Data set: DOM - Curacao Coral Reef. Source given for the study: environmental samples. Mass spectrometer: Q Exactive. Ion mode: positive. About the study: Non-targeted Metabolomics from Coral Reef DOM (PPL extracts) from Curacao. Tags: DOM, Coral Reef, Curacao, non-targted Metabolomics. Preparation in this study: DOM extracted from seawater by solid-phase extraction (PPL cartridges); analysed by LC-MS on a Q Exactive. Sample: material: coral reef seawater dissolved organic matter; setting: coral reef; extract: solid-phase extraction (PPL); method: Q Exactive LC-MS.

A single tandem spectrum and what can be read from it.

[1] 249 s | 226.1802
226.1801 100 precursor
138.1277 10 C9H16N+
162.0076 9
91.0540 6 C7H7+
84.9597 6
111.0439 5 C6H7O2+
143.9969 3
170.1176 3 C9H16NO2+
95.0856 2 C7H11+
152.0703 2
135.1168 2 C10H15+
208.1114 2
161.9695 2
117.9798 2
107.0854 2 C8H11+
208.1700 1 C13H22NO+
184.9698 1
161.9453 1
180.1743 1 C12H22N+
121.1005 1 C9H13+
179.9546 1
89.0592 1
What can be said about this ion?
The ion is C13H24NO2+. Estimated probability 0.92.
